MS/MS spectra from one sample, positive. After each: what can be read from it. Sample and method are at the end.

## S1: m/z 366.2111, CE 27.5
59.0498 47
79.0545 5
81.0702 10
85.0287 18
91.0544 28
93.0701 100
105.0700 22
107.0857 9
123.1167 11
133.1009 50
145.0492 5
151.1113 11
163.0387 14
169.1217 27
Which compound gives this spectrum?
Likely formula C16H28O8 ([M+NH4]+, ion C16H32NO8+). (p = 0.94).
Assigned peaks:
59.0498 C3H7O+
79.0545 C6H7+
81.0702 C6H9+
85.0287 C4H5O2+
91.0544 C7H7+
93.0701 C7H9+
105.0700 C8H9+
107.0857 C8H11+
123.1167 C9H15+
133.1009 C10H13+
145.0492 C6H9O4+
151.1113 C10H15O+
163.0387 C9H7O3+
169.1217 C10H17O2+

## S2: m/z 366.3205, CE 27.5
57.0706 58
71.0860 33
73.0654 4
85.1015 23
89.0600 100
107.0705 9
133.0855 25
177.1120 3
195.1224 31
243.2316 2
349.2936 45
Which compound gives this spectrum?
Likely formula C19H40O5 ([M+NH4]+, ion C19H44NO5+). Likely class: Organooxygen compounds. (p = 0.99).
Candidates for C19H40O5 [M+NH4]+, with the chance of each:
2-[2-[2-(2-undecoxyethoxy)ethoxy]ethoxy]ethanol, CCCCCCCCCCCOCCOCCOCCOCCO (0.50)
2-[2-[2-[2-(9-methyldecoxy)ethoxy]ethoxy]ethoxy]ethanol, CC(C)CCCCCCCCOCCOCCOCCOCCO (0.04)
not listed (0.46)
Assigned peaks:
57.0706 C4H9+
71.0860 C5H11+
85.1015 C6H13+
107.0705 C4H11O3+
195.1224 C8H19O5+
349.2936 C19H41O5+ (NH3 lost)

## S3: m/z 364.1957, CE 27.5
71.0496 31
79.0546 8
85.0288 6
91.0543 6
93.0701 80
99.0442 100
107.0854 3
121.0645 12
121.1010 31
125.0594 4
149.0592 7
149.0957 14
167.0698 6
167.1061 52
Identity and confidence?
Likely formula C16H26O8 ([M+NH4]+, ion C16H30NO8+). (p = 0.99).
Assigned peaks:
71.0496 C4H7O+
79.0546 C6H7+
85.0288 C4H5O2+
91.0543 C7H7+
93.0701 C7H9+
99.0442 C5H7O2+
121.0645 C8H9O+
121.1010 C9H13+
149.0592 C9H9O2+
149.0957 C10H13O+
167.0698 C9H11O3+
167.1061 C10H15O2+

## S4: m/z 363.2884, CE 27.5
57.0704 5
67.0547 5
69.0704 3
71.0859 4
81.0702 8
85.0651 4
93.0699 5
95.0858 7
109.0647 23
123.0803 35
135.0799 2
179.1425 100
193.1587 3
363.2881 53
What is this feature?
Composition C23H39O3+; not identified further. Likely class: Fatty Acyls. (p = 0.96).
Assigned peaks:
57.0704 C4H9+
67.0547 C5H7+
71.0859 C5H11+
81.0702 C6H9+
85.0651 C5H9O+
93.0699 C7H9+
95.0858 C7H11+
109.0647 C7H9O+
123.0803 C8H11O+
179.1425 C12H19O+
363.2881 C23H39O3+ precursor

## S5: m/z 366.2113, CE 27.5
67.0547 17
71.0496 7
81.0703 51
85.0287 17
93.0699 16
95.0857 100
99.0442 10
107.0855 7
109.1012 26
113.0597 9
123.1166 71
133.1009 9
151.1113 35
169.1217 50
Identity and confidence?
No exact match. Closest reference: [(2S,3R,4S,5S,6R)-3,4,5-trihydroxy-6-(hydroxymethyl)oxan-2-yl] (2E,6E)-8-hydroxy-2,6-dimethylocta-2,6-dienoate, CC(=CCO)CCC=C(C)C(=O)OC1OC(CO)C(O)C(O)C1O ([M+NH4]+ 364.1966), shifted by +2.0157 (+H2). 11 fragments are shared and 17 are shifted. Formula C16H28O8, [M+NH4]+. Treat the relationship as a lead only.
Assigned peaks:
67.0547 C5H7+
71.0496 C4H7O+
81.0703 C6H9+
85.0287 C4H5O2+
93.0699 C7H9+
95.0857 C7H11+
99.0442 C5H7O2+
107.0855 C8H11+
109.1012 C8H13+
123.1166 C9H15+
133.1009 C10H13+
151.1113 C10H15O+
169.1217 C10H17O2+

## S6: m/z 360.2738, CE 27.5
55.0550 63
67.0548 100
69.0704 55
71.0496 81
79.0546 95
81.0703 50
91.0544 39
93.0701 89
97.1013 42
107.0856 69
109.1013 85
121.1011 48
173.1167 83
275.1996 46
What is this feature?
Likely formula C19H34O5 ([M+NH4]+, ion C19H38NO5+). Likely class: Fatty Acyls. (p = 0.95).
Assigned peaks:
55.0550 C4H7+
67.0548 C5H7+
69.0704 C5H9+
71.0496 C4H7O+
79.0546 C6H7+
81.0703 C6H9+
91.0544 C7H7+
93.0701 C7H9+
97.1013 C7H13+
107.0856 C8H11+
109.1013 C8H13+
121.1011 C9H13+
173.1167 C9H17O3+
275.1996 C18H27O2+ (CH11NO3 lost)

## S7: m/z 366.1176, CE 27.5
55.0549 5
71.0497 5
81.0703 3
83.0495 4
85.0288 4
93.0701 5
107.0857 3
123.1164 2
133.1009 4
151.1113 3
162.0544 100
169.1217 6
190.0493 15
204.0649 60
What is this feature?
Likely formula C17H19NO8 ([M+H]+, ion C17H20NO8+). (p = 1.00).
Assigned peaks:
55.0549 C4H7+
71.0497 C4H7O+
93.0701 C7H9+
133.1009 C10H13+
162.0544 C9H8NO2+
190.0493 C10H8NO3+
204.0649 C11H10NO3+

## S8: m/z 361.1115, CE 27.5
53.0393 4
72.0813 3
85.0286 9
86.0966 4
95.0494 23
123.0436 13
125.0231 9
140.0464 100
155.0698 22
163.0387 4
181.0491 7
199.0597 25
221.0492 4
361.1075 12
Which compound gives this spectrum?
Likely formula C15H20O10 ([M+H]+, ion C15H21O10+). Likely class: Tannins. (p = 0.95).
Candidates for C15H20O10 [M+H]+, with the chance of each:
Benzoic acid + 1O, 2MeO, O-Hex, COc1cc(C(=O)OC2OC(CO)C(O)C(O)C2O)cc(OC)c1O (0.29)
Glucosyringic acid, COc1cc(C(=O)O)cc(OC)c1OC1OC(CO)C(O)C(O)C1O (0.13)
not listed (0.58)
Assigned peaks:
85.0286 C4H5O2+
95.0494 C6H7O+
123.0436 C7H7O2+
125.0231 C6H5O3+
140.0464 C7H8O3+•
155.0698 C8H11O3+
181.0491 C9H9O4+
199.0597 C9H11O5+

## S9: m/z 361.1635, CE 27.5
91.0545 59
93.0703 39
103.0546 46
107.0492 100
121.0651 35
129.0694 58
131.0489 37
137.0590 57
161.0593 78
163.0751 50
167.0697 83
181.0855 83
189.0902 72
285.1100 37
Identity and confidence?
Composition C20H25O6+; not identified further. (p = 1.00).
Assigned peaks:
91.0545 C7H7+
93.0703 C7H9+
103.0546 C8H7+
107.0492 C7H7O+
121.0651 C8H9O+
129.0694 C10H9+
131.0489 C9H7O+
137.0590 C8H9O2+
161.0593 C10H9O2+
163.0751 C10H11O2+
167.0697 C9H11O3+
181.0855 C10H13O3+
189.0902 C12H13O2+

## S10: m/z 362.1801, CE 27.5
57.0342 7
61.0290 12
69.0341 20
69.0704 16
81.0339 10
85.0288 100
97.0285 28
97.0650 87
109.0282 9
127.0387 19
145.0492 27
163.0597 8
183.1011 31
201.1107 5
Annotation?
Likely formula C16H24O8 ([M+NH4]+, ion C16H28NO8+). (p = 0.98).
Assigned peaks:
57.0342 C3H5O+
61.0290 C2H5O2+
69.0341 C4H5O+
69.0704 C5H9+
81.0339 C5H5O+
85.0288 C4H5O2+
97.0285 C5H5O2+
97.0650 C6H9O+
109.0282 C6H5O2+
127.0387 C6H7O3+
145.0492 C6H9O4+
163.0597 C6H11O5+
183.1011 C10H15O3+

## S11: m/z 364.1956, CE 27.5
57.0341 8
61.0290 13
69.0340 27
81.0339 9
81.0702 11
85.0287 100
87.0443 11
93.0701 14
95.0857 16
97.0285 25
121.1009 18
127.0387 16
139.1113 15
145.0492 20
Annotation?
Likely formula C16H26O8 ([M+NH4]+, ion C16H30NO8+). (p = 0.97).
Assigned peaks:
57.0341 C3H5O+
61.0290 C2H5O2+
69.0340 C4H5O+
81.0339 C5H5O+
81.0702 C6H9+
85.0287 C4H5O2+
87.0443 C4H7O2+
93.0701 C7H9+
95.0857 C7H11+
97.0285 C5H5O2+
121.1009 C9H13+
127.0387 C6H7O3+
139.1113 C9H15O+
145.0492 C6H9O4+

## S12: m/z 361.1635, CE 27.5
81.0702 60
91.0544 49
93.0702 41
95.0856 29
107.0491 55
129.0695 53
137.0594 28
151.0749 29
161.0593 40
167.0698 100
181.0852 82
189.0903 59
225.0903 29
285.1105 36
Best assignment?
Composition C20H25O6+; not identified further. (p = 1.00).
Assigned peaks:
81.0702 C6H9+
91.0544 C7H7+
93.0702 C7H9+
95.0856 C7H11+
107.0491 C7H7O+
129.0695 C10H9+
137.0594 C8H9O2+
151.0749 C9H11O2+
161.0593 C10H9O2+
167.0698 C9H11O3+
181.0852 C10H13O3+
189.0903 C12H13O2+
225.0903 C15H13O2+

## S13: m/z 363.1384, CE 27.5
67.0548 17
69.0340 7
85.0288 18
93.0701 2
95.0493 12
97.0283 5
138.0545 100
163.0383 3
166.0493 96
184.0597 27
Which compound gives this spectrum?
Level 3: related to the [M+NH4]+ ion of HMBOA + O-Hex, COc1ccc2c(c1)OC(OC1OC(CO)C(O)C(O)C1O)C(=O)N2, with -C (-12.0000 Da). 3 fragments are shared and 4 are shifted. Formula C14H19NO9, [M+NH4]+. The scaffold is a hypothesis. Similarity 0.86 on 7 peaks.
Assigned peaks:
69.0340 C4H5O+
85.0288 C4H5O2+
95.0493 C6H7O+
138.0545 C7H8NO2+
166.0493 C8H8NO3+
184.0597 C8H10NO4+

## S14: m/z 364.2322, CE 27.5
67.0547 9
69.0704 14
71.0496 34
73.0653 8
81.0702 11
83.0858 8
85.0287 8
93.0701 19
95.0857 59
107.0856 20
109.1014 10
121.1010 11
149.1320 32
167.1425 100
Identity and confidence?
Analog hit: 2-(hydroxymethyl)-6-(6-hydroxy-6-methyl-3-propan-2-ylcyclohex-3-en-1-yl)oxyoxane-3,4,5-triol | CC(C)C1=CCC(C)(O)C(OC2OC(CO)C(O)C(O)C2O)C1 | [M+NH4]+ | delta +14.0157 | +CH2. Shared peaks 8, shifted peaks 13. So [M+NH4]+ of C17H30O7. The formula is firmer than the structure.
Assigned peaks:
67.0547 C5H7+
69.0704 C5H9+
71.0496 C4H7O+
73.0653 C4H9O+
81.0702 C6H9+
83.0858 C6H11+
85.0287 C4H5O2+
93.0701 C7H9+
95.0857 C7H11+
107.0856 C8H11+
109.1014 C8H13+
121.1010 C9H13+
149.1320 C11H17+
167.1425 C11H19O+

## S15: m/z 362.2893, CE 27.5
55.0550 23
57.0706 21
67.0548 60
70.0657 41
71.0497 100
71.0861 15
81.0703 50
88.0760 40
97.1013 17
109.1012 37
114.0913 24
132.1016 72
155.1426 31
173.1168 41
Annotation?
Composition C19H40NO5+; not identified further. Likely class: Fatty Acyls. (p = 0.99).
Assigned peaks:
55.0550 C4H7+
57.0706 C4H9+
67.0548 C5H7+
71.0497 C4H7O+
71.0861 C5H11+
81.0703 C6H9+
97.1013 C7H13+
109.1012 C8H13+
155.1426 C10H19O+
173.1168 C9H17O3+

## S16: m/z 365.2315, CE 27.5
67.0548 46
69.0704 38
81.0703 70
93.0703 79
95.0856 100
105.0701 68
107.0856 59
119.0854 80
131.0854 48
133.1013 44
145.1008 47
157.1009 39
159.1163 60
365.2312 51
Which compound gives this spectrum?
Composition C21H33O5+; not identified further. (p = 1.00).
Assigned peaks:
67.0548 C5H7+
69.0704 C5H9+
81.0703 C6H9+
93.0703 C7H9+
95.0856 C7H11+
105.0701 C8H9+
107.0856 C8H11+
119.0854 C9H11+
131.0854 C10H11+
133.1013 C10H13+
145.1008 C11H13+
157.1009 C12H13+
159.1163 C12H15+
365.2312 C21H33O5+ precursor

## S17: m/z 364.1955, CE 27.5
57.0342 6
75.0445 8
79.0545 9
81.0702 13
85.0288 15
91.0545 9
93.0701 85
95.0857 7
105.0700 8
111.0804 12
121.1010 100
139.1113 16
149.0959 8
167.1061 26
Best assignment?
Level 2: [(2S,3R,4S,5S,6R)-3,4,5-trihydroxy-6-(hydroxymethyl)oxan-2-yl] (2E,6E)-8-hydroxy-2,6-dimethylocta-2,6-dienoate | C16H26O8 | [M+NH4]+ | CC(=CCO)CCC=C(C)C(=O)OC1OC(CO)C(O)C(O)C1O A positional isomer or stereoisomer could give the same spectrum. (Lipids and lipid-like molecules > Prenol lipids).
Assigned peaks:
57.0342 C3H5O+
75.0445 C3H7O2+
79.0545 C6H7+
81.0702 C6H9+
85.0288 C4H5O2+
91.0545 C7H7+
93.0701 C7H9+
95.0857 C7H11+
105.0700 C8H9+
111.0804 C7H11O+
121.1010 C9H13+
139.1113 C9H15O+
149.0959 C10H13O+
167.1061 C10H15O2+

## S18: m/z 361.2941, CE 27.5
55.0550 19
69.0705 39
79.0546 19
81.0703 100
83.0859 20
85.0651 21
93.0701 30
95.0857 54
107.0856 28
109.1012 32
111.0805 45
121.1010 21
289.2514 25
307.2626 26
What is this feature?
Likely formula C20H40O5 ([M+H]+, ion C20H41O5+). Likely class: Prenol lipids. (p = 0.97).
Assigned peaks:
55.0550 C4H7+
69.0705 C5H9+
79.0546 C6H7+
81.0703 C6H9+
83.0859 C6H11+
85.0651 C5H9O+
93.0701 C7H9+
95.0857 C7H11+
107.0856 C8H11+
109.1012 C8H13+
111.0805 C7H11O+
121.1010 C9H13+
289.2514 C20H33O+ (H8O4 lost)
307.2626 C20H35O2+ (3 H2O lost)

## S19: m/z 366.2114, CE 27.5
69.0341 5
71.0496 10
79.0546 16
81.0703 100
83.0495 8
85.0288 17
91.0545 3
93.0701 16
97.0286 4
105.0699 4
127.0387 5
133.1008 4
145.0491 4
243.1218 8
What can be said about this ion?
Likely formula C16H28O8 ([M+NH4]+, ion C16H32NO8+). (p = 0.98).
Assigned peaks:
69.0341 C4H5O+
71.0496 C4H7O+
79.0546 C6H7+
81.0703 C6H9+
83.0495 C5H7O+
85.0288 C4H5O2+
93.0701 C7H9+
97.0286 C5H5O2+
127.0387 C6H7O3+

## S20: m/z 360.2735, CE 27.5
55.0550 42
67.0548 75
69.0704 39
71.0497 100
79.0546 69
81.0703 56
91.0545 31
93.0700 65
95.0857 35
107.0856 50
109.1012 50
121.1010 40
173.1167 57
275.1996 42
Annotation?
Likely formula C19H34O5 ([M+NH4]+, ion C19H38NO5+). Likely class: Fatty Acyls. (p = 0.95).
Assigned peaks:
55.0550 C4H7+
67.0548 C5H7+
69.0704 C5H9+
71.0497 C4H7O+
79.0546 C6H7+
81.0703 C6H9+
91.0545 C7H7+
93.0700 C7H9+
95.0857 C7H11+
107.0856 C8H11+
109.1012 C8H13+
121.1010 C9H13+
173.1167 C9H17O3+
275.1996 C18H27O2+ (CH11NO3 lost)

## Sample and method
Study organism: Nerium oleander
Mass spectrometer: Q Exactive
Project: Reference metabolome of Nerium oleander, several tissues, redundant spectra removed
